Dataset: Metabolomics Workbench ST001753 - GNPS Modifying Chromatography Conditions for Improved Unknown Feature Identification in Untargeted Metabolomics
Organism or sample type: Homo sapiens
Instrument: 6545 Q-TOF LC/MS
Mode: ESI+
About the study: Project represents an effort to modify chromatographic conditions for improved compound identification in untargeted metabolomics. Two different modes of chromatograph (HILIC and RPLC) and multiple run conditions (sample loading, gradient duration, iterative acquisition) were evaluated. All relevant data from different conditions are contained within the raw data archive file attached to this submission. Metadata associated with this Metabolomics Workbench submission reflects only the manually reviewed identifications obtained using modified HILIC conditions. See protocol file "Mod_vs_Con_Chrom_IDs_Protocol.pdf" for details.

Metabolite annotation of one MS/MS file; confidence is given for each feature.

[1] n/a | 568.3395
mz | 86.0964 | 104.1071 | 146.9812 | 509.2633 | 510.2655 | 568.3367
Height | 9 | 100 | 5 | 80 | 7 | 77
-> Likely formula C28H52NO7P ([M+Na]+, ion C28H52NNaO7P+). Likely class: Glycerophospholipids.
Peak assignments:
  86.0964 C5H12N+
  104.1071 C5H14NO+
  146.9812 C2H5NaO4P+
  509.2633 C25H43NaO7P+ (loss of C3H9N)
  568.3367 C28H52NNaO7P+ (precursor)

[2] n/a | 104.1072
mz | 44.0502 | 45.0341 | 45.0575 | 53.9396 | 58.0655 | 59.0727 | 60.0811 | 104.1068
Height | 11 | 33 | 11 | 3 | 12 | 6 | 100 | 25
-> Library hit: Choline; C5H14NO; [M]+; C[N+](C)(C)CCO.
Peak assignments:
  44.0502 C2H6N+ (loss of C3H8O)
  45.0341 C2H5O+ (loss of C3H9N)
  58.0655 C3H8N+ dimethyliminium
  60.0811 C3H10N+ protonated trimethylamine
  104.1068 C5H14NO+ (precursor)

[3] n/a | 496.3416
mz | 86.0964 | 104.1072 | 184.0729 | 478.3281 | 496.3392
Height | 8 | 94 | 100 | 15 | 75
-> LPC 16:0, C24H50NO7P, [M+H]+; lysophosphatidylcholine by its class-specific fragments.
Peak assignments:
  86.0964 C5H12N+
  104.1072 C5H14NO+
  184.0729 C5H15NO4P+
  478.3281 C24H49NO6P+ (loss of H2O)
  496.3392 C24H51NO7P+ (precursor)

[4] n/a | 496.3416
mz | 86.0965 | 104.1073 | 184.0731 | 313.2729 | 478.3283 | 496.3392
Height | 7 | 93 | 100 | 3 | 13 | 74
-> Fragments are those of a lysophosphatidylcholine. Mass fits LPC 16:0, C24H50NO7P, as [M+H]+.
Peak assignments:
  86.0965 C5H12N+
  104.1073 C5H14NO+
  184.0731 C5H15NO4P+
  478.3283 C24H49NO6P+ (loss of H2O)
  496.3392 C24H51NO7P+ (precursor)

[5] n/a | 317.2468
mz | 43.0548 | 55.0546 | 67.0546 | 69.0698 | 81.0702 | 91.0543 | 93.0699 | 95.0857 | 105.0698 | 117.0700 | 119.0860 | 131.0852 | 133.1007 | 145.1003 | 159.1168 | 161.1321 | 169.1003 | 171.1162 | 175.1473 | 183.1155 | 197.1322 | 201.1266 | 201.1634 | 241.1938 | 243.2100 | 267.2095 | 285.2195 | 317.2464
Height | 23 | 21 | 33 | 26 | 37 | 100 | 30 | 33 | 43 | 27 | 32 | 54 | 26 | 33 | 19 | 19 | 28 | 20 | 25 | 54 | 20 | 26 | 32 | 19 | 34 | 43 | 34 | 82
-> Composition C21H33O2+; not identified further.
Peak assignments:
  43.0548 C3H7+
  55.0546 C4H7+
  67.0546 C5H7+
  69.0698 C5H9+
  81.0702 C6H9+
  91.0543 C7H7+
  93.0699 C7H9+
  95.0857 C7H11+
  105.0698 C8H9+
  117.0700 C9H9+
  119.0860 C9H11+
  131.0852 C10H11+
  133.1007 C10H13+
  145.1003 C11H13+
  159.1168 C12H15+
  161.1321 C12H17+
  169.1003 C13H13+
  171.1162 C13H15+
  175.1473 C13H19+
  201.1266 C14H17O+
  201.1634 C15H21+
  241.1938 C18H25+ (loss of C3H8O2)
  243.2100 C18H27+ (loss of C3H6O2)
  267.2095 C20H27+ (loss of CH6O2)
  285.2195 C20H29O+ (loss of CH4O)
  317.2464 C21H33O2+ (precursor)

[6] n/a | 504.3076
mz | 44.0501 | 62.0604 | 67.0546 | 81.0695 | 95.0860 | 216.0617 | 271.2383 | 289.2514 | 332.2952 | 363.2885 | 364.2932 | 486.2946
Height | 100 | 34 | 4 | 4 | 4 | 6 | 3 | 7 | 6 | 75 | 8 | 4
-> [M+H]+ of LPE 20:3, C25H46NO7P (rule-based lipid annotation).
Peak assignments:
  44.0501 C2H6N+
  62.0604 C2H8NO+
  67.0546 C5H7+
  81.0695 C6H9+
  95.0860 C7H11+
  216.0617 C5H15NO6P+
  289.2514 C20H33O+
  332.2952 C22H38NO+
  363.2885 C23H39O3+
  486.2946 C25H45NO6P+ (loss of H2O)

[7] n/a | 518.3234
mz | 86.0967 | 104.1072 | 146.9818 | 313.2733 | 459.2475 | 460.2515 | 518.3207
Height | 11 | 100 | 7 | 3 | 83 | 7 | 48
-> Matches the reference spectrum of LPC 16:0: C24H50NO7P, ion [M+Na]+.
Peak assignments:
  86.0967 C5H12N+
  104.1072 C5H14NO+
  146.9818 C2H5NaO4P+
  313.2733 C19H37O3+
  459.2475 C21H41NaO7P+ (loss of C3H9N)
  518.3207 C24H50NNaO7P+ (precursor)

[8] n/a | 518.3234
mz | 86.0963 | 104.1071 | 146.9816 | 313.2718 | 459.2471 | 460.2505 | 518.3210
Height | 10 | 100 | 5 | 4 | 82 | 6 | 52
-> LPC 16:0, C24H50NO7P, [M+Na]+ (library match).
Peak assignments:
  86.0963 C5H12N+
  104.1071 C5H14NO+
  146.9816 C2H5NaO4P+
  313.2718 C19H37O3+
  459.2471 C21H41NaO7P+ (loss of C3H9N)
  518.3210 C24H50NNaO7P+ (precursor)

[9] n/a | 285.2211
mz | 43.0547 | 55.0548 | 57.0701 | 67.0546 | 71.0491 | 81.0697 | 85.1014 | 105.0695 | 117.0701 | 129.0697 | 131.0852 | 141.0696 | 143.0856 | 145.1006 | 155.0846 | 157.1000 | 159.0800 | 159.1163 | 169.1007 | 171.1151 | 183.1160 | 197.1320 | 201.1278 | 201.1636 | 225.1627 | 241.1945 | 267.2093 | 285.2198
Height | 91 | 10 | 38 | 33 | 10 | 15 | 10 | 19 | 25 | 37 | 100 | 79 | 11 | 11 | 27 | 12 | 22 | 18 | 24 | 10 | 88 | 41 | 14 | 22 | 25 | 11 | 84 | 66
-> Composition C20H29O+; not identified further.
Peak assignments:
  43.0547 C3H7+
  55.0548 C4H7+
  57.0701 C4H9+
  67.0546 C5H7+
  71.0491 C4H7O+
  81.0697 C6H9+
  85.1014 C6H13+
  105.0695 C8H9+
  117.0701 C9H9+
  129.0697 C10H9+
  131.0852 C10H11+
  141.0696 C11H9+
  143.0856 C11H11+
  145.1006 C11H13+
  155.0846 C12H11+
  157.1000 C12H13+
  159.0800 C11H11O+
  159.1163 C12H15+
  169.1007 C13H13+
  183.1160 C14H15+
  197.1320 C15H17+ (loss of C5H12O)
  201.1278 C14H17O+ (loss of C6H12)
  201.1636 C15H21+ (loss of C5H8O)
  225.1627 C17H21+ (loss of C3H8O)
  241.1945 C18H25+ (loss of C2H4O)
  267.2093 C20H27+ (loss of H2O)
  285.2198 C20H29O+ (precursor)

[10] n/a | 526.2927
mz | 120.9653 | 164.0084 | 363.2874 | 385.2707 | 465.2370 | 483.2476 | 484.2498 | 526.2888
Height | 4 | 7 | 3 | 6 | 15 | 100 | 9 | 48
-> Lipid LPE 20:3 (C25H46NO7P, [M+Na]+); chains and positions are not fixed.
Peak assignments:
  164.0084 C2H8NNaO4P+
  465.2370 C23H39NaO6P+ (loss of C2H7NO)
  483.2476 C23H41NaO7P+ (loss of C2H5N)
  526.2888 C25H46NNaO7P+ (precursor)

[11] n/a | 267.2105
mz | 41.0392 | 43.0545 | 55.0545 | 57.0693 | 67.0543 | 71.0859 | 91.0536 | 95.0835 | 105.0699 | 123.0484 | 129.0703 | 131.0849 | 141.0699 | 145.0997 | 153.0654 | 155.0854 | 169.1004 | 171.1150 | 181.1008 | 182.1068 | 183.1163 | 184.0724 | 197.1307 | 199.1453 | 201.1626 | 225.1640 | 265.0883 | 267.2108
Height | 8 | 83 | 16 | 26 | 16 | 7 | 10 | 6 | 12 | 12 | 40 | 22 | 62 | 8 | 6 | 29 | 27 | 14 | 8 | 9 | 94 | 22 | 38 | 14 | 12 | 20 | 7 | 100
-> Composition C20H27+; not identified further.
Peak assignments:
  41.0392 C3H5+
  43.0545 C3H7+
  55.0545 C4H7+
  57.0693 C4H9+
  67.0543 C5H7+
  71.0859 C5H11+
  91.0536 C7H7+
  105.0699 C8H9+
  129.0703 C10H9+
  131.0849 C10H11+
  141.0699 C11H9+
  155.0854 C12H11+
  169.1004 C13H13+ (loss of C7H14)
  181.1008 C14H13+ (loss of C6H14)
  183.1163 C14H15+ (loss of C6H12)
  201.1626 C15H21+ (loss of C5H6)
  225.1640 C17H21+ (loss of C3H6)
  267.2108 C20H27+ (precursor)

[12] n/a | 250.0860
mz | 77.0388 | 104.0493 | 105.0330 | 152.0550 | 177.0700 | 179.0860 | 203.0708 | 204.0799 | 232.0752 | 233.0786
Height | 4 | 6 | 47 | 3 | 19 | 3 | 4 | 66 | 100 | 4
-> Tentative: 2-Cyano-3,3-diphenylacrylic acid (C16H11NO2, [M+H]+), N#CC(C(=O)O)=C(c1ccccc1)c1ccccc1, or a close isomer.
Peak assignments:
  105.0330 C7H5O+
  177.0700 C14H9+ (loss of C2H3NO2)
  204.0799 C15H10N+ (loss of CH2O2)
  232.0752 C16H10NO+ (loss of H2O)

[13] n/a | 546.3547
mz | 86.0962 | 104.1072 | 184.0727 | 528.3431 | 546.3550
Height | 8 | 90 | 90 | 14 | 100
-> Fragments are those of a lysophosphatidylcholine. Mass fits LPC 20:3, C28H52NO7P, as [M+H]+. The chain is known only by its carbons and double bonds.
Peak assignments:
  86.0962 C5H12N+
  104.1072 C5H14NO+
  184.0727 C5H15NO4P+
  528.3431 C28H51NO6P+ (loss of H2O)
  546.3550 C28H53NO7P+ (precursor)

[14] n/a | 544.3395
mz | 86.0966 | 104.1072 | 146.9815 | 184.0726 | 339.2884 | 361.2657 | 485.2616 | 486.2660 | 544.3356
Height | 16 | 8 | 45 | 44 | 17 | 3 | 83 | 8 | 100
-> Likely formula C26H52NO7P ([M+Na]+, ion C26H52NNaO7P+).
Peak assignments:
  86.0966 C5H12N+
  104.1072 C5H14NO+
  146.9815 C2H5NaO4P+
  339.2884 C21H39O3+
  485.2616 C23H43NaO7P+ (loss of C3H9N)
  544.3356 C26H52NNaO7P+ (precursor)

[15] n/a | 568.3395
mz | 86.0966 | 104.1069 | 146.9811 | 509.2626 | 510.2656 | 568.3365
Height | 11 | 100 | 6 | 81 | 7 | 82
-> Likely formula C28H52NO7P ([M+Na]+, ion C28H52NNaO7P+). Likely class: Glycerophospholipids.
Peak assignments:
  86.0966 C5H12N+
  104.1069 C5H14NO+
  146.9811 C2H5NaO4P+
  509.2626 C25H43NaO7P+ (loss of C3H9N)
  568.3365 C28H52NNaO7P+ (precursor)

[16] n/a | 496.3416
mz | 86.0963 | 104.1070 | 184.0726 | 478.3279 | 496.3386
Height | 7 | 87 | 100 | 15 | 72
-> Fragments are those of a lysophosphatidylcholine. Mass fits LPC 16:0, C24H50NO7P, as [M+H]+.
Peak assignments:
  86.0963 C5H12N+
  104.1070 C5H14NO+
  184.0726 C5H15NO4P+
  478.3279 C24H49NO6P+ (loss of H2O)
  496.3386 C24H51NO7P+ (precursor)

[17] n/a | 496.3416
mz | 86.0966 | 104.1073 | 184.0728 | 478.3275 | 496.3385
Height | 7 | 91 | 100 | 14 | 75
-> Level 3: LPC 16:0 | C24H50NO7P | [M+H]+.
Peak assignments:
  86.0966 C5H12N+
  104.1073 C5H14NO+
  184.0728 C5H15NO4P+
  478.3275 C24H49NO6P+ (loss of H2O)
  496.3385 C24H51NO7P+ (precursor)

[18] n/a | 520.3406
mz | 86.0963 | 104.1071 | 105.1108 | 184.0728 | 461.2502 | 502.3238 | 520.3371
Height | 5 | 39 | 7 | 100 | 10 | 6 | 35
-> Level 3: LPC 18:2 | C26H50NO7P | [M+H]+.
Peak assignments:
  86.0963 C5H12N+
  104.1071 C5H14NO+
  184.0728 C5H15NO4P+
  520.3371 C26H51NO7P+ (precursor)

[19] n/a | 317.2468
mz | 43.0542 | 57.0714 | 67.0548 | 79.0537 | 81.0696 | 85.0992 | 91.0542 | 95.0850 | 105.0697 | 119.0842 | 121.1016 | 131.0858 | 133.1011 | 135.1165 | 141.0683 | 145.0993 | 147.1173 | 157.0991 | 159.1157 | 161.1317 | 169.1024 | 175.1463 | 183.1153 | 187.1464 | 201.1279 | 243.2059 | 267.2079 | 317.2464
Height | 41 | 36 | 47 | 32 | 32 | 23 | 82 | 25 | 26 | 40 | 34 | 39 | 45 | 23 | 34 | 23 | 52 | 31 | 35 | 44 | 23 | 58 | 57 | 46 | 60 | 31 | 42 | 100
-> Composition C21H33O2+; not identified further.
Peak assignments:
  43.0542 C3H7+
  67.0548 C5H7+
  79.0537 C6H7+
  81.0696 C6H9+
  91.0542 C7H7+
  95.0850 C7H11+
  105.0697 C8H9+
  121.1016 C9H13+
  131.0858 C10H11+
  133.1011 C10H13+
  135.1165 C10H15+
  147.1173 C11H15+
  159.1157 C12H15+
  161.1317 C12H17+
  201.1279 C14H17O+
  317.2464 C21H33O2+ (precursor)

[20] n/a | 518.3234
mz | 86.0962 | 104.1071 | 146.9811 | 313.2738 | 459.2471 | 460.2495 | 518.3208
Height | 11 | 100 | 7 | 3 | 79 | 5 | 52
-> C24H50NO7P, seen as [M+Na]+: LPC 16:0. The spectrum gives chain length, not branching or attachment site.
Peak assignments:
  86.0962 C5H12N+
  104.1071 C5H14NO+
  146.9811 C2H5NaO4P+
  313.2738 C19H37O3+
  459.2471 C21H41NaO7P+ (loss of C3H9N)
  518.3208 C24H50NNaO7P+ (precursor)

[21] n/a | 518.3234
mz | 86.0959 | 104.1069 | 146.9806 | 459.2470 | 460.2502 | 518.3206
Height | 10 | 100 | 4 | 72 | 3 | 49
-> Lipid LPC 16:0 (C24H50NO7P, [M+Na]+), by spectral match. Branching and the place of the chain on the backbone are not determined.
Peak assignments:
  86.0959 C5H12N+
  104.1069 C5H14NO+
  146.9806 C2H5NaO4P+
  459.2470 C21H41NaO7P+ (loss of C3H9N)
  518.3206 C24H50NNaO7P+ (precursor)

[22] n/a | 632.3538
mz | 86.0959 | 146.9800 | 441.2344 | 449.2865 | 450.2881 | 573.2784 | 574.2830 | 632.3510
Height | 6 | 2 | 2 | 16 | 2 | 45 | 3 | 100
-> Tentative: PC 21:1;O2 (C29H56NO10P, [M+Na]+).
Peak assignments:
  86.0959 C5H12N+
  449.2865 C24H42NaO6+
  573.2784 C26H47NaO10P+ (loss of C3H9N)
  632.3510 C29H56NNaO10P+ (precursor)
